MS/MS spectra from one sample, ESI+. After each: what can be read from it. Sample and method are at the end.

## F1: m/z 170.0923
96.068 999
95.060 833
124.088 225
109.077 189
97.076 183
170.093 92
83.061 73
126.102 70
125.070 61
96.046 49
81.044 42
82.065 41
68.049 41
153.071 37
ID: [M+H]+ of 3-methylhistidine (C7H11N3O2); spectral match. Cn1cncc1CC(N)C(=O)O The isomer 1-Methyl-L-histidine (Cn1cnc(CC(N)C(=O)O)c1) fits about as well. Elutes at 14 s.
Fragment ions: 68.049 C4H6N+ (loss of C3H6N2O2); 81.044 C4H5N2+ (loss of C3H7NO2); 82.065 C5H8N+ (loss of C2H4N2O2); 83.061 C4H7N2+ (loss of C3H5NO2); 95.060 C5H7N2+ (loss of C2H5NO2); 97.076 C5H9N2+ (loss of C2H3NO2); 109.077 C6H9N2+ (loss of CH3NO2); 126.102 C6H12N3+ (loss of CO2); 170.093 precursor

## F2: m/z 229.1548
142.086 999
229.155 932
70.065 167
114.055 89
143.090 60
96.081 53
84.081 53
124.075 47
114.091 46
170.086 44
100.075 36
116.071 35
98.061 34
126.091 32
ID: The ion is C11H21N2O3+. Elutes at 21 s.
Fragment ions: 70.065 C4H8N+ (loss of C7H13NO3); 84.081 C5H10N+ (loss of C6H11NO3); 96.081 C6H10N+ (loss of C5H11NO3); 114.055 C5H8NO2+ (loss of C6H13NO); 114.091 C6H12NO+ (loss of C5H9NO2); 124.075 C7H10NO+ (loss of C4H11NO2); 142.086 C7H12NO2+ (loss of C4H9NO); 229.155 precursor

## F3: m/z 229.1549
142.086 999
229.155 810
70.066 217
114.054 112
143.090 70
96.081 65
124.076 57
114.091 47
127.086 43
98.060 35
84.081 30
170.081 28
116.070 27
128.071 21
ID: The ion is C11H21N2O3+. Elutes at 24 s.
Fragment ions: 70.066 C4H8N+ (loss of C7H13NO3); 96.081 C6H10N+ (loss of C5H11NO3); 114.054 C5H8NO2+ (loss of C6H13NO); 114.091 C6H12NO+ (loss of C5H9NO2); 124.076 C7H10NO+ (loss of C4H11NO2); 127.086 C6H11N2O+ (loss of C5H10O2); 142.086 C7H12NO2+ (loss of C4H9NO); 229.155 precursor

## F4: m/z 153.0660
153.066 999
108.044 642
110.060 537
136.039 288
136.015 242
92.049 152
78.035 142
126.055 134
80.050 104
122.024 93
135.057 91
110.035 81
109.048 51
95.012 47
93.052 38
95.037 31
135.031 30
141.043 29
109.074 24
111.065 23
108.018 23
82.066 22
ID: The ion is C7H9N2O2+. Class: Pyridines and derivatives. Elutes at 24 s.
Fragment ions: 80.050 C5H6N+ (loss of C2H3NO2); 92.049 C6H6N+ (loss of CH3NO2); 108.044 C6H6NO+ (loss of CH3NO); 110.060 C6H8NO+ (loss of HNCO); 122.024 C6H4NO2+ (loss of CH5N); 126.055 C6H8NO2+ (loss of HCN); 136.039 C7H6NO2+ (loss of NH3); 153.066 precursor

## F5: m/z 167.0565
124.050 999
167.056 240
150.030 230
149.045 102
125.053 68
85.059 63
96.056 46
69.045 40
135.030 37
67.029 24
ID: C6H7N4O2+; most likely C6H6N4O2 as [M+H]+. No structure assigned. Elutes at 25 s.
Structure candidates for C6H6N4O2 [M+H]+, most likely first: 7-methylxanthine, Cn1cnc2nc(O)nc(O)c21 0.12; Cn1c(O)nc(O)c2ncnc1-2 (in silico) 0.05; not listed 0.83
Fragment ions: 69.045 C3H5N2+ (loss of C3H2N2O2); 96.056 C4H6N3+ (loss of C2HNO2); 124.050 C5H6N3O+ (loss of HNCO); 149.045 C6H5N4O+ (loss of H2O); 150.030 C6H4N3O2+ (loss of NH3); 167.056 precursor

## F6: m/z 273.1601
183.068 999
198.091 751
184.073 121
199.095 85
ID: C16H21N2O2+; most likely C16H20N2O2 as [M+H]+. No structure assigned. Class: Benzene and substituted derivatives. Elutes at 37 s.
Structure candidates for C16H20N2O2 [M+H]+, most likely first: 4-[1-[2-(methylamino)ethoxy]-1-pyridin-2-ylethyl]phenol, CNCCOC(C)(c1ccc(O)cc1)c1ccccn1 0.09; CNCCOC(C)(c1cccc(O)c1)c1ccccn1 (in silico) 0.04; not listed 0.87
Fragment ions: 183.068 C12H9NO+•; 198.091 C13H12NO+ (loss of C3H9NO)

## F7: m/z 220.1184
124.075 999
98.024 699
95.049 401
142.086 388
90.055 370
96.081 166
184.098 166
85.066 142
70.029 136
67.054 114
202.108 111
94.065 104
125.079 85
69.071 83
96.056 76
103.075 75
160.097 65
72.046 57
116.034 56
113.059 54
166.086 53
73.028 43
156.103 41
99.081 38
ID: Level 3: C9H17NO5 | [M+H]+ | pantothenic acid or isomer | CC(C)(CO)C(O)C(=O)NCCC(=O)O. (Organooxygen compounds). Elutes at 40 s.
Fragment ions: 67.054 C5H7+ (loss of C4H11NO5); 69.071 C5H9+ (loss of C4H9NO5); 70.029 C3H4NO+ (loss of C6H14O4); 73.028 C3H5O2+ (loss of C6H13NO3); 90.055 C3H8NO2+ (loss of C6H10O3); 95.049 C6H7O+ (loss of C3H11NO4); 96.081 C6H10N+ (loss of C3H8O5); 98.024 C4H4NO2+ (loss of C5H14O3); 103.075 C5H11O2+ (loss of C4H7NO3); 116.034 C4H6NO3+ (loss of C5H12O2); 124.075 C7H10NO+ (loss of C2H8O4); 142.086 C7H12NO2+ (loss of C2H6O3); 160.097 C7H14NO3+ (loss of C2H4O2); 184.098 C9H14NO3+ (loss of 2 H2O); 202.108 C9H16NO4+ (loss of H2O)

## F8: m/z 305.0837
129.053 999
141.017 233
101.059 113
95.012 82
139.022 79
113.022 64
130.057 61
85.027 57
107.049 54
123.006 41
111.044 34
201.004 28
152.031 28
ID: No annotation. Elutes at 45 s.

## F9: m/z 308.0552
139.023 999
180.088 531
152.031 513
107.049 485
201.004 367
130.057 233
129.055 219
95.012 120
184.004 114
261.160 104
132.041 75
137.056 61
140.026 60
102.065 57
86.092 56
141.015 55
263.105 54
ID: Unassigned. Elutes at 47 s.

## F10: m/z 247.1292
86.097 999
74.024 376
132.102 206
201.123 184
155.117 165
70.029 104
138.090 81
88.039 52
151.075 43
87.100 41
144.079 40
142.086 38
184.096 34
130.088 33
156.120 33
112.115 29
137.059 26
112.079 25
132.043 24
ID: C10H19N2O5+; most likely C10H18N2O5 as [M+H]+. No structure assigned. Elutes at 48 s.
Structure candidates for C10H18N2O5 [M+H]+, most likely first: beta-Aspartylleucine, CC(C)CC(NC(=O)CC(N)C(=O)O)C(=O)O 0.43; Asp-Ile, CCC(C)C(NC(=O)C(N)CC(=O)O)C(=O)O 0.03; not listed 0.54
Fragment ions: 70.029 C3H4NO+ (loss of C7H15NO4); 74.024 C2H4NO2+ (loss of C8H15NO3); 86.097 C5H12N+ (loss of C5H7NO5); 88.039 C3H6NO2+ (loss of C7H13NO3); 132.102 C6H14NO2+ (loss of C4H5NO3); 151.075 C9H11O2+ (loss of CH8N2O3); 155.117 C8H15N2O+ (loss of C2H4O4); 201.123 C9H17N2O3+ (loss of CH2O2)

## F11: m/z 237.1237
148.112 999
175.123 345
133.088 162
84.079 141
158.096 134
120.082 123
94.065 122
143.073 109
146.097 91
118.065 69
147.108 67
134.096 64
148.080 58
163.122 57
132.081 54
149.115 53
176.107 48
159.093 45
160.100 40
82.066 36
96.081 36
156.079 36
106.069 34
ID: The ion is C12H17N2O3+. Elutes at 51 s.
Fragment ions: 94.065 C6H8N+ (loss of C6H9NO3); 118.065 C8H8N+ (loss of C4H9NO3); 120.082 C8H10N+ (loss of C4H7NO3); 132.081 C9H10N+ (loss of C3H7NO3); 134.096 C9H12N+ (loss of C3H5NO3); 143.073 C10H9N+•; 146.097 C10H12N+ (loss of C2H5NO3); 148.112 C10H14N+ (loss of C2H3NO3); 158.096 C11H12N+ (loss of CH5NO3); 175.123 C11H15N2+ (loss of CH2O3); 176.107 C11H14NO+ (loss of CH3NO2)

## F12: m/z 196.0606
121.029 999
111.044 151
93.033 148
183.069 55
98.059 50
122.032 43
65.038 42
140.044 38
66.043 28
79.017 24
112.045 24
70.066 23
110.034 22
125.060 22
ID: The ion is C9H10NO4+. Elutes at 56 s.
Fragment ions: 65.038 C5H5+ (loss of C4H5NO4); 93.033 C6H5O+ (loss of C3H5NO3); 98.059 C5H8NO+ (loss of C4H2O3); 111.044 C6H7O2+ (loss of C3H3NO2); 121.029 C7H5O2+ (loss of C2H5NO2)

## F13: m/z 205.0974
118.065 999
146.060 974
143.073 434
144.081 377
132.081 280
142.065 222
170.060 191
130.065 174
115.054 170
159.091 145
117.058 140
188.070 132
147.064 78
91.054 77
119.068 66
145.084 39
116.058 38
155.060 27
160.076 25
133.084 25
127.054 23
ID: [M+H]+, C11H12N2O2, NC(Cc1c[nH]c2ccccc12)C(=O)O, Tryptophan [level 2] Stereochemistry is not determined. Compound class: Organoheterocyclic compounds / Indoles and derivatives. Elutes at 61 s.
Fragment ions: 91.054 C7H7+ (loss of C4H6N2O2); 115.054 C9H7+ (loss of C2H6N2O2); 117.058 C8H7N+•; 118.065 C8H8N+ (piece *c1c[nH]c2ccccc12); 127.054 C10H7+ (loss of CH6N2O2); 130.065 C9H8N+ indolylmethyl (quinolinium); 132.081 C9H10N+ (piece *Cc1c[nH]c2ccccc12); 142.065 C10H8N+ (loss of CH5NO2); 143.073 C10H9N+•; 144.081 C10H10N+ (loss of CH3NO2); 146.060 C9H8NO+ (loss of C2H5NO); 159.091 C10H11N2+ tryptophan immonium; 170.060 C11H8NO+ (loss of H2O + NH3); 188.070 C11H10NO2+ (loss of NH3)

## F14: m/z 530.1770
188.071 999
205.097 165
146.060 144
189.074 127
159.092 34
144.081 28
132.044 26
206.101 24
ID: No confident match or formula. Elutes at 61 s.

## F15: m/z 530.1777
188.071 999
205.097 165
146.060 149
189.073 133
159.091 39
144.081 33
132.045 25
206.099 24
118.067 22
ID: Not annotated. Elutes at 63 s.

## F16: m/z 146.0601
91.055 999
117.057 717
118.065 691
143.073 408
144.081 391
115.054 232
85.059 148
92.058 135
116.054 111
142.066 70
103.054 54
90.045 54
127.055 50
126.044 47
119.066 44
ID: The ion is C9H8NO+. Class: Indoles and derivatives. May be an in-source fragment. Elutes at 63 s.
Fragment ions: 91.055 C7H7+ (loss of C2HNO); 103.054 C8H7+ (loss of HNCO); 117.057 C8H7N+•; 118.065 C8H8N+ (loss of CO)

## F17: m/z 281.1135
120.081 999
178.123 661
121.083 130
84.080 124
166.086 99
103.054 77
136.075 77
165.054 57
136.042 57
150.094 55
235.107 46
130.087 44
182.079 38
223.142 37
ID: C13H17N2O5+; most likely C13H16N2O5 as [M+H]+. No structure assigned. Class: Carboxylic acids and derivatives. Elutes at 72 s.
Structure candidates for C13H16N2O5 [M+H]+, most likely first: H-phe-asp-oh, NC(Cc1ccccc1)C(=O)NC(CC(=O)O)C(=O)O 0.09; Asp-Phe, NC(CC(=O)O)C(=O)NC(Cc1ccccc1)C(=O)O 0.04; beta-aspartyl-phenylalanine, NC(CC(=O)NC(Cc1ccccc1)C(=O)O)C(=O)O 0.03; not listed 0.84
Fragment ions: 84.080 C5H10N+ (loss of C8H7NO5); 103.054 C8H7+ (loss of C5H10N2O5); 120.081 C8H10N+ (loss of C5H7NO5); 130.087 C6H12NO2+ (loss of C7H5NO3); 136.075 C8H10NO+ (loss of C5H7NO4); 165.054 C9H9O3+ (loss of C4H8N2O2); 166.086 C9H12NO2+ (loss of C4H5NO3); 178.123 C11H16NO+ (loss of C2HNO4)

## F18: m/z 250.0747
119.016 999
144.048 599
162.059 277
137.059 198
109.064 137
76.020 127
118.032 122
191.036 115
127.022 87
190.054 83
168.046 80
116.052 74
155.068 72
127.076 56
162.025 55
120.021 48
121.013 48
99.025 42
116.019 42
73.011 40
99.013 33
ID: C9H16NO5S+; most likely C9H15NO5S as [M+H]+. No structure assigned. Class: Carboxylic acids and derivatives. Elutes at 80 s.
Structure candidates for C9H15NO5S [M+H]+, most likely first: CC(=O)NC(CSCC(C)C(=O)O)C(=O)O 0.26; 2-(2-acetamido-2-carboxyethyl)sulfanylbutanoic acid, CCC(SCC(NC(C)=O)C(=O)O)C(=O)O 0.03; CC(=O)NC(CSCCCC(=O)O)C(=O)O (in silico) 0.03; not listed 0.68
Fragment ions: 73.011 C3H5S+ (loss of C6H11NO5); 109.064 C7H9O+ (loss of C2H7NO4S); 116.052 C5H10NS+ (loss of C4H6O5); 118.032 C4H8NOS+ (loss of C5H8O4); 119.016 C4H7O2S+ (loss of C5H9NO3); 121.013 C3H5O5+ (loss of C6H11NS); 127.022 C6H7OS+ (loss of C3H9NO4); 127.076 C7H11O2+ (loss of C2H5NO3S); 144.048 C6H10NOS+ (loss of C3H6O4); 162.059 C6H12NO2S+ (loss of C3H4O3); 190.054 C7H12NO3S+ (loss of C2H4O2)

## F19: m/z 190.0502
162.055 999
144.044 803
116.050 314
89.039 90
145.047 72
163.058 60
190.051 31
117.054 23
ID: [M+H]+ of Kynurenic acid (C10H7NO3); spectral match. O=C(O)c1cc(O)c2ccccc2n1 The spectrum does not separate it from 1-oxo-1,2-dihydroisoquinoline-3-carboxylic acid (O=C(O)c1cc2ccccc2c(=O)[nH]1). Belongs to Organoheterocyclic compounds / Quinolines and derivatives. Elutes at 81 s.
Fragment ions: 89.039 C7H5+ (loss of C3H3NO3); 116.050 C8H6N+ (loss of C2H2O3); 144.044 C9H6NO+ (loss of CH2O2); 162.055 C9H8NO2+ (loss of CO); 190.051 precursor

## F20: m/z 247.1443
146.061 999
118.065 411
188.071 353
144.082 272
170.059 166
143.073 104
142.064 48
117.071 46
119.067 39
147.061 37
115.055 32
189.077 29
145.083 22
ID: The ion is C14H19N2O2+. Class: Carboxylic acids and derivatives. Elutes at 90 s.
Fragment ions: 117.071 C9H9+ (loss of C5H10N2O2); 118.065 C8H8N+ (loss of C6H11NO2); 143.073 C10H9N+•; 144.082 C10H10N+ (loss of C4H9NO2); 146.061 C9H8NO+ (loss of C5H11NO); 188.071 C11H10NO2+ (loss of C3H9N)

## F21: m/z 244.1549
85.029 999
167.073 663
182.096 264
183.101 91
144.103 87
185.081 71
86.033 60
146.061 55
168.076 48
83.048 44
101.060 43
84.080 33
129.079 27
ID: Lipid: CAR 5:1 (C12H21NO4, [M+H]+). Elutes at 93 s.
Fragment ions: 85.029 C4H5O2+ (loss of C8H17NO2); 101.060 C5H9O2+ (loss of C7H13NO2); 144.103 C7H14NO2+ (loss of C5H8O2); 185.081 C9H13O4+ (loss of C3H9N)

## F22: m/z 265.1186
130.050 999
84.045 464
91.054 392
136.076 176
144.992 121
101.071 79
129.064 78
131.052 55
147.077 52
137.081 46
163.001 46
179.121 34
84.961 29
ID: [M+H]+ of Phenylacetylglutamine (C13H16N2O4); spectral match. c1ccccc1CC(=O)NC(CCC(N)=O)C(=O)O. Elutes at 115 s.
Fragment ions: 84.045 C4H6NO+ (loss of C9H11NO3); 91.054 C7H7+ benzyl/tropylium; 101.071 C4H9N2O+ (loss of C9H8O3); 130.050 C5H8NO3+ (piece *C(CCC(N)=O)C(=O)O); 136.076 C8H10NO+ (piece *NC(=O)Cc1ccccc1); 147.077 C5H11N2O3+ (piece *NC(CCC(N)=O)C(=O)O)

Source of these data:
Organism: Homo sapiens
Mass spectrometer: maXis
Preparation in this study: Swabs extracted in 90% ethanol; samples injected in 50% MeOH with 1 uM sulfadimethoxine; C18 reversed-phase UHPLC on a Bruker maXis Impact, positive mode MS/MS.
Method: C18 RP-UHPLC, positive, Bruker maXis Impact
Treatment: before probiotic supplement
Clinical group: pregnant
Material: urine
Title: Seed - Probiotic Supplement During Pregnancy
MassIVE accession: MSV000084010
